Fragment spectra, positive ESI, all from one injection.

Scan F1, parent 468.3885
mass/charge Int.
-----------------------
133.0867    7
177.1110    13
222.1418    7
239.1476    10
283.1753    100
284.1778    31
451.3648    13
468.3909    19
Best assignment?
C24H54NO7+; most likely C24H50O7 as [M+NH4]+. No structure assigned. Class: Organooxygen compounds. Confidence 0.94. RT 6.4 min.
Chance of each structure for C24H50O7 [M+NH4]+: Hexaethylene glycol monododecyl ether, CCCCCCCCCCCCOCCOCCOCCOCCOCCOCCO: 45%; CCCCCCCCCCC(C)OCCOCCOCCOCCOCCOCCO (in silico): 4%; CCCCCCCC(CCCC)OCCOCCOCCOCCOCCOCCO: 3%; none of these: 48%
Fragment ions: 239.1476: C10H23O6+; 283.1753: C12H27O7+; 451.3648: C24H51O7+ (NH3 lost); 468.3909: precursor

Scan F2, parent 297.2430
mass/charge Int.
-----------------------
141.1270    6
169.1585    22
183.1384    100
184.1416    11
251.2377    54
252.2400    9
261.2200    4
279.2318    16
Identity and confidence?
The ion is C18H33O3+. Confidence 0.99. RT 6.4 min.
Fragment ions: 141.1270: C9H17O+; 169.1585: C11H21O+; 183.1384: C11H19O2+; 251.2377: C17H31O+ (CH2O2 lost); 261.2200: C18H29O+ (2 H2O lost); 279.2318: C18H31O2+ (H2O lost)

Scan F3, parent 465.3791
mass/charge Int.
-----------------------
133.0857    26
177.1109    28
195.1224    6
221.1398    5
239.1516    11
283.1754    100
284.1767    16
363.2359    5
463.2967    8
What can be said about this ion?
C25H53O7+; most likely C25H52O7 as [M+H]+. No structure assigned. Class: Organooxygen compounds. Confidence 0.98. RT 7.1 min.
Chance of each structure for C25H52O7 [M+H]+: CCCCCCCCCCCCCOCCOCCOCCOCCOCCOCCO: 8%; CCCCCCCCC(CCCC)OCCOCCOCCOCCOCCOCCO: 4%; CCCCCCCC(CCCCC)OCCOCCOCCOCCOCCOCCO: 4%; CCCCCCCCCCCC(C)OCCOCCOCCOCCOCCOCCO (in silico): 3%; none of these: 81%
Fragment ions: 195.1224: C8H19O5+; 283.1754: C12H27O7+

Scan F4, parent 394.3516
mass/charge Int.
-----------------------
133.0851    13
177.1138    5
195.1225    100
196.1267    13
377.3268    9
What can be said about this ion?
C21H48NO5+; most likely C21H44O5 as [M+NH4]+. No structure assigned. Class: Organooxygen compounds. Confidence 0.95. RT 7.2 min.
Chance of each structure for C21H44O5 [M+NH4]+: 2-[2-[2-(2-tridecoxyethoxy)ethoxy]ethoxy]ethanol, CCCCCCCCCCCCCOCCOCCOCCOCCO: 43%; 2-[2-[2-(2-tridecan-7-yloxyethoxy)ethoxy]ethoxy]ethanol, CCCCCCC(CCCCCC)OCCOCCOCCOCCO: 3%; CCCCCCCCCCCC(C)OCCOCCOCCOCCO (in silico): 3%; none of these: 51%
Fragment ions: 195.1225: C8H19O5+; 377.3268: C21H45O5+ (NH3 lost)

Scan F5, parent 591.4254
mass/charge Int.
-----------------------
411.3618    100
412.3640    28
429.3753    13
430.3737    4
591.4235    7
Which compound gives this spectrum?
C35H59O7+; most likely C35H58O7 as [M+H]+. No structure assigned. Confidence 0.95. RT 7.7 min.
Chance of each structure for C35H58O7 [M+H]+: CCC(CCC(C)C1CCC2C3C(=O)C=C4CC(OC5OC(CO)C(O)C(O)C5O)CCC4(C)C3CCC12C)C(C)C: 47%; none of these: 53%
Fragment ions: 411.3618: C29H47O+; 429.3753: C29H49O2+; 591.4235: precursor

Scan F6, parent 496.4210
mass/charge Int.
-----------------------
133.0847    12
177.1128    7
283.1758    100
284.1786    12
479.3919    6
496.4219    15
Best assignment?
C26H58NO7+; most likely C26H54O7 as [M+NH4]+. No structure assigned. Confidence 0.97. RT 7.8 min.
Chance of each structure for C26H54O7 [M+NH4]+: 3,6,9,12,15,18-Hexaoxadotriacontan-1-ol, CCCCCCCCCCCCCCOCCOCCOCCOCCOCCOCCO: 28%; CCCCCCCCCCCCC(C)OCCOCCOCCOCCOCCOCCO (in silico): 5%; none of these: 67%
Fragment ions: 283.1758: C12H27O7+; 479.3919: C26H55O7+ (NH3 lost); 496.4219: precursor

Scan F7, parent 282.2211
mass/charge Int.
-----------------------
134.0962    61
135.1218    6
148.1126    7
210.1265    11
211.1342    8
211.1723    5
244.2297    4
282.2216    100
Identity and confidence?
C20H28N+; most likely C20H27N as [M+H]+. No structure assigned. Class: Benzene and substituted derivatives. Confidence 0.92. RT 8.5 min.
Chance of each structure for C20H27N [M+H]+: N-phenyl-4-(2,4,4-trimethylpentan-2-yl)aniline, CC(C)(C)CC(C)(C)c1ccc(Nc2ccccc2)cc1: 43%; DBDPA, CC(C)(C)c1ccc(Nc2ccc(C(C)(C)C)cc2)cc1: 29%; 4-(2-methylheptan-2-yl)-N-phenylaniline, CCCCCC(C)(C)c1ccc(Nc2ccccc2)cc1: 6%; none of these: 22%
Fragment ions: 134.0962: C9H12N+; 148.1126: C10H14N+; 210.1265: C15H16N+ (C5H12 lost); 211.1342: C15H17N+•; 282.2216: precursor

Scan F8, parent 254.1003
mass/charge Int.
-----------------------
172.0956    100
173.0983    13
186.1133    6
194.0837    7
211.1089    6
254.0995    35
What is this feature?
C10H17NNaO5+; most likely C10H17NO5 as [M+Na]+. No structure assigned. Class: Carboxylic acids and derivatives. Confidence 0.91. RT 9.6 min.
Chance of each structure for C10H17NO5 [M+Na]+: 2-[acetyl(2-acetyloxyethyl)amino]ethyl acetate, CC(=O)OCCN(CCOC(C)=O)C(C)=O: 42%; (2-acetamido-3-acetyloxybutyl) acetate, CC(=O)NC(COC(C)=O)C(C)OC(C)=O: 4%; CC(=O)OCC(COC(C)=O)N(C)C(C)=O (in silico): 3%; none of these: 51%
Fragment ions: 172.0956: C8H14NO3+ (C2H3NaO2 lost); 186.1133: C9H16NO3+ (CHNaO2 lost); 254.0995: precursor

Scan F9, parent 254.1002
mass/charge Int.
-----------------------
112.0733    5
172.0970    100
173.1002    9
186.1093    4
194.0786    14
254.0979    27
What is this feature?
C10H17NNaO5+; most likely C10H17NO5 as [M+Na]+. No structure assigned. Class: Carboxylic acids and derivatives. Confidence 0.91. RT 10.2 min.
Chance of each structure for C10H17NO5 [M+Na]+: 2-[acetyl(2-acetyloxyethyl)amino]ethyl acetate, CC(=O)OCCN(CCOC(C)=O)C(C)=O: 42%; (2-acetamido-3-acetyloxybutyl) acetate, CC(=O)NC(COC(C)=O)C(C)OC(C)=O: 4%; CC(=O)OCC(COC(C)=O)N(C)C(C)=O (in silico): 3%; none of these: 51%
Fragment ions: 112.0733: C4H11NNaO+; 172.0970: C8H14NO3+ (C2H3NaO2 lost); 194.0786: C8H13NNaO3+ (C2H4O2 lost); 254.0979: precursor

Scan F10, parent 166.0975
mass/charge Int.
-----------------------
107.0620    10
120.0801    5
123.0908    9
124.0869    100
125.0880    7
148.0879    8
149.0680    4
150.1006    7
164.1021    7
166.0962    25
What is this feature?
C8H12N3O+; most likely C8H11N3O as [M+H]+. No structure assigned. Confidence 0.97. RT 11.1 min.
Fragment ions: 123.0908: C7H11N2+ (HNCO lost); 124.0869: C6H10N3+ (C2H2O lost); 148.0879: C8H10N3+ (H2O lost); 166.0962: precursor

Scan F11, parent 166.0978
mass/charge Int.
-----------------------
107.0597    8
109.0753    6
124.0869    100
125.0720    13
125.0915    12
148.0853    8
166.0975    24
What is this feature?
C8H12N3O+; most likely C8H11N3O as [M+H]+. No structure assigned. Class: Organonitrogen compounds. Confidence 0.99. RT 11.7 min.
Chance of each structure for C8H11N3O [M+H]+: N-(4,6-dimethylpyrimidin-2-yl)acetamide, CC(=O)Nc1nc(C)cc(C)n1: 5%; N-(2,5-dimethylpyrimidin-4-yl)acetamide, CC(=O)Nc1nc(C)ncc1C (in silico): 5%; none of these: 90%
Fragment ions: 107.0597: C6H7N2+ (C2H5NO lost); 109.0753: C6H9N2+ (C2H3NO lost); 124.0869: C6H10N3+ (C2H2O lost); 166.0975: precursor

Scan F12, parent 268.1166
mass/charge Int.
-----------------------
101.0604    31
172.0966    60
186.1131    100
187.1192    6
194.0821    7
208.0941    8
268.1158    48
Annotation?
C11H19NNaO5+; most likely C11H19NO5 as [M+Na]+. No structure assigned. Class: Carboxylic acids and derivatives. Confidence 0.96. RT 11.9 min.
Chance of each structure for C11H19NO5 [M+Na]+: CCC(=O)OCCN(CCOC(C)=O)C(C)=O (in silico): 11%; 2-[formyl(2-propanoyloxyethyl)amino]ethyl propanoate, CCC(=O)OCCN(C=O)CCOC(=O)CC: 9%; none of these: 80%
Fragment ions: 101.0604: C5H9O2+; 172.0966: C8H14NO3+ (C3H5NaO2 lost); 186.1131: C9H16NO3+ (C2H3NaO2 lost); 194.0821: C10H12NO3+ (CH7NaO2 lost); 208.0941: C9H15NNaO3+ (C2H4O2 lost); 268.1158: precursor

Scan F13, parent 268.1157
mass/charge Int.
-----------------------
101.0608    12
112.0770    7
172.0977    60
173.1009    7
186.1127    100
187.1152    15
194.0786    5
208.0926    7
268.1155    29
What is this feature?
C11H19NNaO5+; most likely C11H19NO5 as [M+Na]+. No structure assigned. Class: Carboxylic acids and derivatives. Confidence 0.96. RT 12.4 min.
Chance of each structure for C11H19NO5 [M+Na]+: CCC(=O)OCCN(CCOC(C)=O)C(C)=O (in silico): 11%; 2-[formyl(2-propanoyloxyethyl)amino]ethyl propanoate, CCC(=O)OCCN(C=O)CCOC(=O)CC: 9%; none of these: 80%
Fragment ions: 172.0977: C8H14NO3+ (C3H5NaO2 lost); 186.1127: C9H16NO3+ (C2H3NaO2 lost); 194.0786: C8H13NNaO3+ (C3H6O2 lost); 268.1155: precursor

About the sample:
Sample origin: Cyanobacteria
Acquired on: maXis
Study: Cyanobacteria Plate 32 33 34
Tags: cyanobacterial extracts
